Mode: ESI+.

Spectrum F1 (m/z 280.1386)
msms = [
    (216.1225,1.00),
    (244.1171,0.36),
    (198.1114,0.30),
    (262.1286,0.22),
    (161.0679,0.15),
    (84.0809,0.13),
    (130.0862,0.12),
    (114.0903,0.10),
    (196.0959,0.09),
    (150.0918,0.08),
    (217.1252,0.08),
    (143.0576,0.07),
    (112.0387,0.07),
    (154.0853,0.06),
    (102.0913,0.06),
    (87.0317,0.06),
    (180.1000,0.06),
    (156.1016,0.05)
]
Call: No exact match. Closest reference: a known compound, CC(C)(C)C(N)C(=O)OCC(=O)C(O)C(O)C(O)CO ([M+H]+ 294.1547), shifted by -14.0157 (-CH2). So [M+H]+ of C11H21NO7. The link is tentative. tR 17 s.
Annotated peaks: 84.0809 = C5H10N+ | 102.0913 = C5H12NO+ | 114.0903 = C6H12NO+ | 130.0862 = C6H12NO2+ | 154.0853 = C8H12NO2+ | 156.1016 = C8H14NO2+ | 196.0959 = C10H14NO3+ | 198.1114 = C10H16NO3+ | 216.1225 = C10H18NO4+ | 244.1171 = C11H18NO5+ | 262.1286 = C11H20NO6+

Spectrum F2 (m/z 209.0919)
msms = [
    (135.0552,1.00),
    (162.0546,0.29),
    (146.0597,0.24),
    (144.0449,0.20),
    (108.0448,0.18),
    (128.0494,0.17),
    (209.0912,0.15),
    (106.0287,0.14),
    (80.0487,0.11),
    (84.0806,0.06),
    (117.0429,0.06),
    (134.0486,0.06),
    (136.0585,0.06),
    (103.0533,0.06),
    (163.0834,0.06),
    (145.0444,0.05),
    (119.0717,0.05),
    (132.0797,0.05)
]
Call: C10H13N2O3+; most likely C10H12N2O3 as [M+H]+. No structure assigned. tR 37 s.
Annotated peaks: 80.0487 = C5H6N+ | 84.0806 = C5H10N+ | 103.0533 = C8H7+ | 106.0287 = C6H4NO+ | 108.0448 = C6H6NO+ | 128.0494 = C9H6N+ | 132.0797 = C9H10N+ | 135.0552 = C7H7N2O+ | 146.0597 = C9H8NO+ | 162.0546 = C9H8NO2+ | 209.0912 = precursor

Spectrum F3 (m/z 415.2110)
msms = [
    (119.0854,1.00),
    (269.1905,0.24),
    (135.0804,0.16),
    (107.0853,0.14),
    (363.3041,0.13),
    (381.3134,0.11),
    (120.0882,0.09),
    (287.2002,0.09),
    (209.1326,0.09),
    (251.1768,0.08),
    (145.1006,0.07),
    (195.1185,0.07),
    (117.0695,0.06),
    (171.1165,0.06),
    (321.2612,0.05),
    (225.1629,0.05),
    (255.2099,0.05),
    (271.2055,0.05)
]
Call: Composition C24H31O6+; not identified further. tR 342 s.
Annotated peaks: 107.0853 = C8H11+ | 117.0695 = C9H9+ | 119.0854 = C9H11+ | 135.0804 = C9H11O+ | 145.1006 = C11H13+ | 171.1165 = C13H15+ | 209.1326 = C16H17+ | 225.1629 = C17H21+ | 255.2099 = C19H27+ | 269.1905 = C19H25O+ | 271.2055 = C19H27O+ | 287.2002 = C19H27O2+

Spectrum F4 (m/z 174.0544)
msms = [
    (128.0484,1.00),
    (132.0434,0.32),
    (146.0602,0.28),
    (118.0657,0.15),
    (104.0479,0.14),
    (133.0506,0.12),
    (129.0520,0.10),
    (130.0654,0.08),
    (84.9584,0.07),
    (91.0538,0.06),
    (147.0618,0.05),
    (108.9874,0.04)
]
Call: Composition C10H8NO2+; not identified further. Class: Indoles and derivatives. tR 146 s.
Annotated peaks: 91.0538 = C7H7+ | 118.0657 = C8H8N+ | 128.0484 = C9H6N+ | 130.0654 = C9H8N+ | 132.0434 = C8H6NO+ | 146.0602 = C9H8NO+
Possible structures for C10H9NO3 [M+H-H2O]+ (probability): (2-oxo-2,3-dihydro-1H-indol-3-yl)acetic acid, O=C(O)CC1C(O)=Nc2ccccc21 0.30 | none of these 0.70

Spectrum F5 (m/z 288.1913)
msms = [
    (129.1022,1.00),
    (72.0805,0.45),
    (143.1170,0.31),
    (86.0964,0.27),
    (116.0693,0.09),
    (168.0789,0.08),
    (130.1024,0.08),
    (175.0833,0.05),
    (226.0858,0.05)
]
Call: C13H26N3O4+; most likely C13H25N3O4 as [M+H]+. No structure assigned. tR 130 s.
Annotated peaks: 72.0805 = C4H10N+ | 86.0964 = C5H12N+ | 116.0693 = C5H10NO2+ | 129.1022 = C6H13N2O+ | 143.1170 = C7H15N2O+
Possible structures for C13H25N3O4 [M+H]+ (probability): Gly-Ile-Val, CCC(C)C(NC(=O)CN)C(=O)NC(C(=O)O)C(C)C 0.07 | Gly-Val-Ile, CCC(C)C(NC(=O)C(NC(=O)CN)C(C)C)C(=O)O 0.06 | none of these 0.87

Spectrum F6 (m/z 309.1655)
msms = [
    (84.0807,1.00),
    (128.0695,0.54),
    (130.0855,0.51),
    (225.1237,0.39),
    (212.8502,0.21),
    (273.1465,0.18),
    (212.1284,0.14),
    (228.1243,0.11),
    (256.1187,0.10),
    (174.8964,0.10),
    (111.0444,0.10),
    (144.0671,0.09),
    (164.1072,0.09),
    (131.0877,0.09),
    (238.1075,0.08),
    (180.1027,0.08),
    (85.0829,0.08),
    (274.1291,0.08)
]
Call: Formula C12H24N2O7, ion [M+H]+. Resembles fructosyl-lysine (NC(CCCCNCC(=O)C(O)C(O)C(O)CO)C(=O)O) but not peak for peak; possibly an isomer. tR 13 s.
Annotated peaks: 84.0807 = C5H10N+ | 111.0444 = C6H7O2+ | 128.0695 = C6H10NO2+ | 130.0855 = C6H12NO2+ | 164.1072 = C10H14NO+ | 212.1284 = C11H18NO3+ | 225.1237 = C11H17N2O3+

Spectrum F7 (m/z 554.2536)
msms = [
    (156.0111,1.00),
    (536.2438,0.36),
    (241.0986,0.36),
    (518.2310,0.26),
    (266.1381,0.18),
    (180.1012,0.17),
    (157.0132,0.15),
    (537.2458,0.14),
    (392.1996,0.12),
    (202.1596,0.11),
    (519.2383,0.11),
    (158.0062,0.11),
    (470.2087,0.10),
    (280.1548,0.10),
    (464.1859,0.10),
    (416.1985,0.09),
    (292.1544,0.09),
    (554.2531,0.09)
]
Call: C26H40N3O8S+; most likely C26H39N3O8S as [M+H]+. No structure assigned. Class: Benzene and substituted derivatives. tR 233 s.
Annotated peaks: 156.0111 = C6H6NO2S+ | 180.1012 = C10H14NO2+ | 241.0986 = C11H17N2O2S+ | 266.1381 = C14H20NO4+ | 280.1548 = C15H22NO4+ | 292.1544 = C16H22NO4+ | 392.1996 = C20H30N3O3S+ | 416.1985 = C22H30N3O3S+ | 470.2087 = C25H32N3O4S+ | 518.2310 = C26H36N3O6S+ | 519.2383 = C26H37N3O6S+• | 554.2531 = precursor

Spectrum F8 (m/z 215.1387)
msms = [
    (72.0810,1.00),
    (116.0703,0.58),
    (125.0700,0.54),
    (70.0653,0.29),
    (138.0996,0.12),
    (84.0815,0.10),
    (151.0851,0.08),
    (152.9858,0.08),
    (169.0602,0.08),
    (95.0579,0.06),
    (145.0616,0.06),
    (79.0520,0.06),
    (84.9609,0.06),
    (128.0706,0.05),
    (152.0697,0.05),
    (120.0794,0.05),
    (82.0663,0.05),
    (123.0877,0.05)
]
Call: C10H19N2O3+; most likely C10H18N2O3 as [M+H]+. No structure assigned. Class: Carboxylic acids and derivatives. tR 24 s.
Annotated peaks: 70.0653 = C4H8N+ | 72.0810 = C4H10N+ | 116.0703 = C5H10NO2+ | 120.0794 = C8H10N+ | 125.0700 = C6H9N2O+ | 128.0706 = C6H10NO2+ | 151.0851 = C8H11N2O+ | 152.0697 = C8H10NO2+

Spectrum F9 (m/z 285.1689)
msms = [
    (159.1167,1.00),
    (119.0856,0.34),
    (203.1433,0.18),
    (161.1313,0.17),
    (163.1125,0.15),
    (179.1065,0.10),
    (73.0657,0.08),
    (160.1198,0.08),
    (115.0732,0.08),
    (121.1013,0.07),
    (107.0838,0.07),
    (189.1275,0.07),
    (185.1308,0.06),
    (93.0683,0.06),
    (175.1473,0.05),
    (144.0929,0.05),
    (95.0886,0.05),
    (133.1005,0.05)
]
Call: Composition C15H25O5+; not identified further. tR 192 s.
Annotated peaks: 119.0856 = C9H11+ | 121.1013 = C9H13+ | 133.1005 = C10H13+ | 159.1167 = C12H15+ | 161.1313 = C12H17+ | 175.1473 = C13H19+ | 179.1065 = C11H15O2+ | 189.1275 = C13H17O+ | 203.1433 = C14H19O+

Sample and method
Sample origin: Homo sapiens
Instrument: maXis
Study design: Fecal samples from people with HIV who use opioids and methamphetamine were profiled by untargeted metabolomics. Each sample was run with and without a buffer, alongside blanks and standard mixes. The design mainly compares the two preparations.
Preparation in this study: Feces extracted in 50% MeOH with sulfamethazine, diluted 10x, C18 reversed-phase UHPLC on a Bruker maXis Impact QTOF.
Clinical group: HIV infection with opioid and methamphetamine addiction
Material: feces
Method: C18 RP-UHPLC, Bruker maXis Impact
Extract: 50% methanol
Treatment: no buffer
Project: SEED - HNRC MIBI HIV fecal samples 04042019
